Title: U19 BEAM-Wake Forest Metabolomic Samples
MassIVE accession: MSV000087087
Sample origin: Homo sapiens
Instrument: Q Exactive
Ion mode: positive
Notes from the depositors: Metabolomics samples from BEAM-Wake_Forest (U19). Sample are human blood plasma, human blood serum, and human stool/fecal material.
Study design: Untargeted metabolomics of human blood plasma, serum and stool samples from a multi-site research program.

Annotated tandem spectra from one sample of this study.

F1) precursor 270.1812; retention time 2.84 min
- intense [>50%]: 252.1706 [C13H22N3O2+]
- moderate [10-50%]: 270.1812 [precursor] 253.1742 235.0967 140.0709 [C7H10NO2+] 132.0770 [C4H10N3O2+] 116.0707 [C5H10NO2+] 112.0758 [C6H10NO+] 70.0654 [C4H8N+]
- faint [<10%]: 253.1074 227.1641 226.1437 [C12H20NO3+] 226.1075 224.1755 [C12H22N3O+] 224.1284 [C12H18NO3+] 207.1018 147.1170 [C11H15+] 127.1120 [C8H15O+] 125.0965 [C8H13O+] 123.0806 [C8H11O+] 121.1015 [C9H13+] 109.1013 [C8H13+] 107.0857 [C8H11+] 105.0700 [C8H9+] 99.0441 [C5H7O2+] 95.0855 [C7H11+] 86.0965 [C5H12N+] 81.0701 [C6H9+]
Tentative composition C13H24N3O3+.

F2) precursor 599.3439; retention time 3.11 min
- intense [>50%]: 178.0864 [C10H12NO2+] 84.0809 [C5H10N+]
- moderate [10-50%]: 599.3440 [precursor] 470.2646 [C26H36N3O5+] 345.1809 [C19H25N2O4+] 180.1021 [C10H14NO2+] 168.1020 [C9H14NO2+] 150.0915 [C9H12NO+] 130.0866 [C6H12NO2+] 108.0808 [C7H10N+] 86.0965 [C5H12N+]
- faint [<10%]: 471.2682 346.1843 313.1542 [C18H21N2O3+] 305.1864 [C17H25N2O3+] 285.1599 [C17H21N2O2+] 179.0894 166.0864 [C9H12NO2+] 164.0706 [C9H10NO2+] 146.0601 [C9H8NO+] 126.0916 [C7H12NO+] 120.0811 [C8H10N+] 89.0598 70.0654 [C4H8N+]
Likely formula C32H46N4O7 ([M+H]+, ion C32H47N4O7+).

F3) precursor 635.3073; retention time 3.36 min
- intense [>50%]: 510.2247 [C27H32N3O7+] 343.1289 [C18H19N2O5+]
- moderate [10-50%]: 635.3073 [precursor] 511.2289 344.1725 [C19H24N2O4+•] 344.1325 180.1021 [C10H14NO2+] 133.0862 89.0597 87.0441 [C4H7O2+] 86.0965 [C5H12N+] 83.0856 [C6H11+] 55.0547 [C4H7+]
- faint [<10%]: 359.1239 [C18H19N2O6+] 343.1645 [C19H23N2O4+] 283.1077 [C16H15N2O3+] 177.1125 168.1019 [C9H14NO2+] 155.0704 [C8H11O3+] 126.0915 [C7H12NO+] 120.0811 [C8H10N+] 116.0708 [C5H10NO2+] 99.0440 [C5H7O2+] 95.0492 [C6H7O+] 84.0809 [C5H10N+] 81.0336 [C5H5O+] 72.0811 [C4H10N+] 70.0653 [C4H8N+]
Likely formula C34H42N4O8 ([M+H]+, ion C34H43N4O8+). Likely class: Tetrapyrroles and derivatives.

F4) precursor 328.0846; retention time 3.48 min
- intense [>50%]: 282.0794 [C13H16NO4S+] 86.0060 [C3H4NS+]
- moderate [10-50%]: 328.0849 [precursor] 296.0587 [C13H14NO5S+] 283.0831 250.0532 [C12H12NO3S+] 211.1442 186.0917 [C12H12NO+] 165.0548 [C9H9O3+] 155.0703 [C8H11O3+] 150.0551 [C8H8NO2+] 127.1121 [C8H15O+] 126.0916 [C7H12NO+] 125.0964 [C8H13O+] 123.0806 [C8H11O+] 123.0443 [C7H7O2+] 109.1013 [C8H13+] 107.0856 [C8H11+] 95.0856 [C7H11+] 95.0492 [C6H7O+] 93.0699 [C7H9+] 86.0965 [C5H12N+]
- faint [<10%]: 275.2006 141.0548 [C7H9O3+] 133.1014 [C10H13+] 127.0756 [C7H11O2+] 121.1014 [C9H13+] 119.0859 [C9H11+]
Likely formula C14H17NO6S ([M+H]+, ion C14H18NO6S+).

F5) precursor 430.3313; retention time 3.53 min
- intense [>50%]: 430.3318 [precursor]
- moderate [10-50%]: 414.3369 273.2214 [C19H29O+] 255.2104 [C19H27+] 180.1021 [C10H14NO2+] 168.1017 [C9H14NO2+] 165.0912 [C10H13O2+] 161.1325 [C12H17+] 159.1169 [C12H15+] 147.1170 [C11H15+] 143.1068 [C8H15O2+] 133.1014 [C10H13+] 128.0709 [C6H10NO2+] 126.0916 [C7H12NO+] 125.0964 [C8H13O+] 123.0807 [C8H11O+] 119.0856 [C9H11+] 109.0649 [C7H9O+] 107.0856 [C8H11+] 99.0441 [C5H7O2+] 95.0855 [C7H11+] 95.0492 [C6H7O+] 93.0700 [C7H9+] 86.0964 [C5H12N+] 83.0856 [C6H11+] 81.0701 [C6H9+] 81.0337 [C5H5O+] 71.0494 [C4H7O+]
The ion is C27H44NO3+.

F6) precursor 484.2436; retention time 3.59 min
- intense [>50%]: 359.1601 [C19H23N2O5+]
- moderate [10-50%]: 360.1637 331.1651 [C18H23N2O4+] 180.1020 [C10H14NO2+] 126.0916 [C7H12NO+]
- faint [<10%]: 271.1439 [C16H19N2O2+] 194.0817 [C10H12NO3+] 166.0866 [C9H12NO2+] 152.0708 [C8H10NO2+] 109.1012 [C8H13+] 95.0856 [C7H11+] 86.0965 [C5H12N+] 83.0856 [C6H11+] 81.0336 [C5H5O+] 55.0547 [C4H7+]
The ion is C26H34N3O6+. Likely class: Tetrapyrroles and derivatives.

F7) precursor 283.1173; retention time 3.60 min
- intense [>50%]: 183.1019 [C10H15O3+]
- moderate [10-50%]: 267.1590 265.1071 [C14H17O5+] 249.1484 247.0964 [C14H15O4+] 237.1485 237.1131 [C13H17O4+] 223.0959 [C12H15O4+] 219.1017 [C13H15O3+] 205.0863 [C12H13O3+] 191.1070 [C12H15O2+] 165.0910 [C10H13O2+] 165.0547 [C9H9O3+] 151.1119 [C10H15O+] 133.0860 [C6H13O3+] 125.0601 [C7H9O2+] 123.0804 [C8H11O+] 121.1014 [C9H13+] 119.0856 [C9H11+] 107.0856 [C8H11+] 99.0441 [C5H7O2+] 97.0649 [C6H9O+] 95.0855 [C7H11+] 93.0699 [C7H9+] 89.0597 [C4H9O2+] 83.0492 [C5H7O+] 81.0700 [C6H9+] 69.0701 [C5H9+]
Likely formula C14H18O6 ([M+H]+, ion C14H19O6+).
Structure candidates for C14H18O6 [M+H]+, most likely first: CC1CCC2C(=O)C(=O)OC3OC4(C)CCC1C32OO4 0.38; CC1C(=O)OC2OC3(C)CCC4CC(=O)CC1C42OO3 0.03; not listed 0.59

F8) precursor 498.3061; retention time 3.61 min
- intense [>50%]: 481.2791 [C26H41O8+] 180.1021 [C10H14NO2+] 99.0441 [C5H7O2+]
- moderate [10-50%]: 463.2685 [C26H39O7+] 427.2477 [C26H35O5+] 189.1277 [C13H17O+] 175.1121 [C12H15O+] 168.1023 [C9H14NO2+] 166.0863 [C9H12NO2+] 159.1168 [C12H15+] 149.0965 [C10H13O+] 139.0759 [C8H11O2+] 135.0807 [C9H11O+] 133.1015 [C10H13+] 126.0917 [C7H12NO+] 125.0964 [C8H13O+] 121.1013 [C9H13+] 119.0856 [C9H11+] 107.0856 [C8H11+] 95.0856 [C7H11+] 95.0492 [C6H7O+] 93.0700 [C7H9+] 86.0965 [C5H12N+] 81.0700 [C6H9+] 81.0337 [C5H5O+] 71.0494 [C4H7O+] 70.0655 [C4H8N+] 55.0547 [C4H7+]
Tentative composition C26H44NO8+.

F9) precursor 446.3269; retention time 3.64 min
- intense [>50%]: 428.3158 [C27H42NO3+]
- moderate [10-50%]: 446.3263 [precursor] 430.3316 429.3195 271.2056 [C19H27O+] 161.1324 [C12H17+]
- faint [<10%]: 381.2784 [C26H37O2+] 303.1702 273.2213 [C19H29O+] 272.2090 253.1948 [C19H25+] 180.1021 [C10H14NO2+] 156.1018 [C8H14NO2+] 128.0708 [C6H10NO2+] 100.0757 [C5H10NO+]
The ion is C27H44NO4+. Likely class: Steroids and steroid derivatives.

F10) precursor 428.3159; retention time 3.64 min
- intense [>50%]: 428.3159 [precursor] 136.0760 [C8H10NO+]
- moderate [10-50%]: 410.3052 [C27H40NO2+] 273.2213 [C19H29O+] 255.2106 [C19H27+] 161.1324 [C12H17+] 138.0917 [C8H12NO+]
- faint [<10%]: 411.3088 303.1705 302.1948 274.2245 180.1018 [C10H14NO2+] 159.1169 [C12H15+] 147.1168 [C11H15+] 145.1015 [C11H13+] 137.0794 133.1015 [C10H13+] 127.0755 [C7H11O2+] 123.0808 [C8H11O+] 109.1014 [C8H13+] 107.0856 [C8H11+] 99.0441 [C5H7O2+] 95.0855 [C7H11+] 95.0491 [C6H7O+] 93.0700 [C7H9+] 83.0857 [C6H11+] 81.0700 [C6H9+] 81.0337 [C5H5O+]
The ion is C27H42NO3+. Co-elutes with F9, which gives this ion as a fragment: possibly formed in the source.

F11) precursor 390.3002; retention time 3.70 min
- intense [>50%]: 390.3001 [precursor] 355.2630 [C24H35O2+] 337.2525 [C24H33O+] 309.2576 [C23H33+]
- moderate [10-50%]: 372.2896 [C24H38NO2+] 356.2664 338.2559 319.2417 [C24H31+] 310.2610 245.1536 [C16H21O2+] 227.1430 215.1794 [C16H23+] 199.1486 [C15H19+] 163.1481 [C12H19+] 161.1324 [C12H17+] 159.1168 [C12H15+] 149.1326 [C11H17+] 149.0235 [C8H5O3+] 147.1170 [C11H15+] 145.1013 [C11H13+] 125.0963 [C8H13O+] 123.0806 [C8H11O+] 121.1013 [C9H13+] 119.0857 [C9H11+] 109.1013 [C8H13+] 107.0856 [C8H11+] 95.0855 [C7H11+] 81.0700 [C6H9+]
The ion is C24H40NO3+.

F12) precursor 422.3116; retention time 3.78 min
- intense [>50%]: 277.2163 [C18H29O2+] 195.1385 [C12H19O2+] 159.1169 [C12H15+] 149.1326 [C11H17+] 125.0963 [C8H13O+] 81.0700 [C6H9+] 67.0545 [C5H7+]
- moderate [10-50%]: 278.2195 269.1747 189.1124 [C9H17O4+] 179.1431 [C12H19O+] 177.1277 [C12H17O+] 173.1174 [C9H17O3+] 161.1324 [C12H17+] 151.1119 [C10H15O+] 135.1171 [C10H15+] 133.1014 [C10H13+] 123.1170 [C9H15+] 121.1014 [C9H13+] 109.1014 [C8H13+] 107.0857 [C8H11+] 99.0805 [C6H11O+] 97.1012 [C7H13+] 95.0855 [C7H11+] 93.0699 [C7H9+] 83.0856 [C6H11+] 81.0336 [C5H5O+] 71.0858 [C5H11+]
The ion is C21H44NO7+. Likely class: Fatty Acyls.

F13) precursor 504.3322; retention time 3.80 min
- intense [>50%]: 444.3109 [C27H42NO4+] 273.2214 [C19H29O+] 180.1021 [C10H14NO2+]
- moderate [10-50%]: 504.3318 [precursor] 445.3140 244.0968 [C14H14NO3+] 205.1586 [C14H21O+] 165.0911 [C10H13O2+] 161.1325 [C12H17+] 149.0962 [C10H13O+] 147.1169 [C11H15+] 145.1014 [C11H13+] 133.1015 [C10H13+] 126.0917 [C7H12NO+] 125.0964 [C8H13O+] 123.1171 [C9H15+] 121.1013 [C9H13+] 119.0856 [C9H11+] 109.1014 [C8H13+] 107.0856 [C8H11+] 105.0700 [C8H9+] 97.0649 [C6H9O+] 95.0855 [C7H11+] 95.0492 [C6H7O+] 93.0699 [C7H9+] 86.0966 [C5H12N+] 81.0700 [C6H9+] 81.0337 [C5H5O+]
Tentative composition C29H46NO6+.

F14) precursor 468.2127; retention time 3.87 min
- intense [>50%]: 468.2129 [precursor] 408.1917 [C23H26N3O4+]
- moderate [10-50%]: 409.1949 390.1810 [C23H24N3O3+] 343.1285 [C18H19N2O5+] 299.1392 [C17H19N2O3+] 287.1391 [C16H19N2O3+] 271.1076 [C15H15N2O3+] 227.1180 [C14H15N2O+] 180.1022 [C10H14NO2+] 160.0757 [C10H10NO+]
- faint [<10%]: 450.2023 [C25H28N3O5+] 395.1842 344.1323 335.1620 332.1346 331.1292 [C17H19N2O5+] 303.1703 [C17H23N2O3+] 301.1555 [C17H21N2O3+] 300.1429 288.1447 272.1154 [C15H16N2O3+•] 109.1013 [C8H13+] 107.0856 [C8H11+] 95.0492 [C6H7O+] 81.0701 [C6H9+] 81.0337 [C5H5O+] 70.0654 [C4H8N+]
Likely formula C25H29N3O6 ([M+H]+, ion C25H30N3O6+). Likely class: Tetrapyrroles and derivatives.

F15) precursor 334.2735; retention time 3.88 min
- intense [>50%]: 334.2741 [precursor] 91.0542 [C7H7+]
- moderate [10-50%]: 302.1579 242.2114 [C14H28NO2+] 210.1128 179.0704 95.0856 [C7H11+] 58.0656 [C3H8N+]
- faint [<10%]: 318.2420 [C20H32NO2+] 301.1557 243.2144 218.0891 217.0862 192.1383 [C12H18NO+] 189.0550 176.0708 150.0916 [C9H12NO+] 123.0807 [C8H11O+] 119.0858 [C9H11+] 109.1013 [C8H13+] 107.0855 [C8H11+] 105.0699 [C8H9+] 101.0598 [C5H9O2+] 97.0648 [C6H9O+] 93.0699 [C7H9+] 92.0576 81.0699 [C6H9+] 81.0336 [C5H5O+]
Likely formula C21H36NO2 ([M]+, ion C21H36NO2+).
Structure candidates for C21H36NO2 [M]+, most likely first: C[N+](C)(CCCCCCCCCCCC(=O)O)Cc1ccccc1 (in silico) 0.18; not listed 0.82

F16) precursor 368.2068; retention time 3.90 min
- intense [>50%]: 315.1591 [C19H23O4+] 217.0860
- moderate [10-50%]: 351.1800 [C19H27O6+] 334.1729 333.1697 [C19H25O5+] 316.1627 297.1486 [C19H21O3+] 269.1536 [C18H21O2+] 189.0551 [C11H9O3+] 179.0706 [C10H11O3+] 177.0549 [C10H9O3+]
- faint [<10%]: 368.2122 298.1521 287.1638 [C18H23O3+] 219.1016 [C13H15O3+] 218.0892 209.1175 [C12H17O3+] 208.0974 [C11H14NO3+] 205.0863 [C12H13O3+] 203.0710 191.0706 [C11H11O3+] 109.1013 [C8H13+] 101.0598 [C5H9O2+] 95.0855 [C7H11+] 95.0491 [C6H7O+] 81.0337 [C5H5O+]
Likely formula C19H26O6 ([M+NH4]+, ion C19H30NO6+).

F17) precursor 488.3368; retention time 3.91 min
- intense [>50%]: 428.3159 [C27H42NO3+] 271.2056 [C19H27O+]
- moderate [10-50%]: 488.3370 [precursor] 429.3192 410.3053 [C27H40NO2+] 382.2821 381.2788 [C26H37O2+] 273.2218 [C19H29O+] 272.2090 161.1324 [C12H17+] 161.0961 [C11H13O+] 135.0807 [C9H11O+] 121.0650 [C8H9O+] 70.0654 [C4H8N+]
- faint [<10%]: 470.3264 [C29H44NO4+] 412.3206 [C27H42NO2+] 411.3092 255.2105 [C19H27+] 253.1949 [C19H25+] 165.0912 [C10H13O2+] 149.0962 [C10H13O+] 147.0806 [C10H11O+] 123.0806 [C8H11O+] 107.0856 [C8H11+] 100.0757 [C5H10NO+] 95.0855 [C7H11+] 81.0700 [C6H9+] 81.0336 [C5H5O+]
The ion is C29H46NO5+. Likely class: Steroids and steroid derivatives.

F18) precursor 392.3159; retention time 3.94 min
- intense [>50%]: 374.3054 [C24H40NO2+] 357.2788 [C24H37O2+]
- moderate [10-50%]: 392.3159 [precursor] 375.3087 358.2822 261.1849 [C17H25O2+] 247.1692 [C16H23O2+] 215.1796 [C16H23+] 163.1481 [C12H19+] 161.1324 [C12H17+] 149.1326 [C11H17+] 147.1171 [C11H15+] 135.1171 [C10H15+] 133.1015 [C10H13+] 121.1013 [C9H13+] 109.1013 [C8H13+] 107.0856 [C8H11+] 95.0855 [C7H11+] 81.0700 [C6H9+]
- faint [<10%]: 339.2684 [C24H35O+] 275.2005 [C18H27O2+] 221.1536 [C14H21O2+] 201.1643 [C15H21+] 195.1385 [C12H19O2+] 175.1483 [C13H19+] 119.0857 [C9H11+] 93.0699 [C7H9+] 83.0856 [C6H11+]
The ion is C24H42NO3+. Likely class: Steroids and steroid derivatives.

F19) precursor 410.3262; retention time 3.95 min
- intense [>50%]: 182.1181 [C10H16NO2+] 154.1227 [C9H16NO+] 70.0654 [C4H8N+]
- moderate [10-50%]: 392.3160 [C24H42NO3+] 374.3051 [C24H40NO2+] 357.2788 [C24H37O2+] 349.1647 337.1186 267.1493 195.0659 [C10H11O4+] 188.0711 167.1069 [C10H15O2+] 161.1323 [C12H17+] 147.1170 [C11H15+] 135.1171 [C10H15+] 133.1015 [C10H13+] 125.0963 [C8H13O+] 121.1014 [C9H13+] 119.0859 [C9H11+] 109.1014 [C8H13+] 107.0858 [C8H11+] 99.0441 [C5H7O2+] 95.0855 [C7H11+] 93.0699 [C7H9+] 85.0649 [C5H9O+] 81.0702 [C6H9+] 81.0337 [C5H5O+] 71.0494 [C4H7O+]
Tentative composition C24H44NO4+.

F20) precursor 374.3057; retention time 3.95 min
- intense [>50%]: 374.3057 [precursor]
- moderate [10-50%]: 357.2790 [C24H37O2+] 147.1172 [C11H15+] 121.1014 [C9H13+] 109.1013 [C8H13+] 95.0856 [C7H11+] 81.0700 [C6H9+]
- faint [<10%]: 358.2824 327.1677 314.2692 303.2320 [C20H31O2+] 275.1999 [C18H27O2+] 215.1794 [C16H23+] 169.0861 161.1325 [C12H17+] 149.1327 [C11H17+] 149.0962 [C10H13O+] 137.0965 [C9H13O+] 135.1172 [C10H15+] 133.1015 [C10H13+] 131.0858 [C10H11+] 119.0859 [C9H11+] 107.0856 [C8H11+] 99.0440 [C5H7O2+] 95.0492 [C6H7O+] 93.0700 [C7H9+] 67.0546 [C5H7+] 59.0496 [C3H7O+]
Tentative composition C24H40NO2+. Another ion of the same compound would help confirm this.

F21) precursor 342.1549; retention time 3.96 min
- intense [>50%]: 149.0599 [C9H9O2+]
- moderate [10-50%]: 267.1591 [C15H23O4+] 163.0753 [C10H11O2+] 159.0652 [C7H11O4+] 105.0336 [C7H5O+]
- faint [<10%]: 289.1804 209.1175 [C12H17O3+] 193.0865 [C11H13O3+] 150.0633 149.0964 [C10H13O+] 145.1015 [C11H13+] 133.1014 [C10H13+] 125.0964 [C8H13O+] 123.0807 [C8H11O+] 113.0598 [C6H9O2+] 109.1013 [C8H13+] 107.0856 [C8H11+] 99.0440 [C5H7O2+] 95.0855 [C7H11+] 89.0598 [C4H9O2+] 81.0700 [C6H9+]
Likely formula C16H20O7 ([M+NH4]+, ion C16H24NO7+). Likely class: Benzene and substituted derivatives.

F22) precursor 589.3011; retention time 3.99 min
- intense [>50%]: 465.2243 464.2177 [C26H30N3O5+] 346.1915 [C22H24N3O+] 299.1388 [C17H19N2O3+] 180.1020 [C10H14NO2+]
- moderate [10-50%]: 466.2320 421.2358 [C25H31N3O3+•] 406.2124 [C24H28N3O3+] 392.1970 [C23H26N3O3+] 349.2107 348.2070 [C22H26N3O+] 333.1830 [C21H23N3O+•] 301.1548 [C17H21N2O3+] 300.1429 297.1218 [C14H19NO6+•] 181.1054 168.1021 [C9H14NO2+] 155.0705 [C8H11O3+] 126.0915 [C7H12NO+] 107.0855 [C8H11+] 95.0492 [C6H7O+] 86.0965 [C5H12N+] 83.0857 [C6H11+] 81.0337 [C5H5O+]
- faint [<10%]: 589.3010 [precursor] 211.1233 [C14H15N2+] 149.0964 [C10H13O+] 55.0547 [C4H7+]
Likely formula C33H40N4O6 ([M+H]+, ion C33H41N4O6+). Likely class: Tetrapyrroles and derivatives.
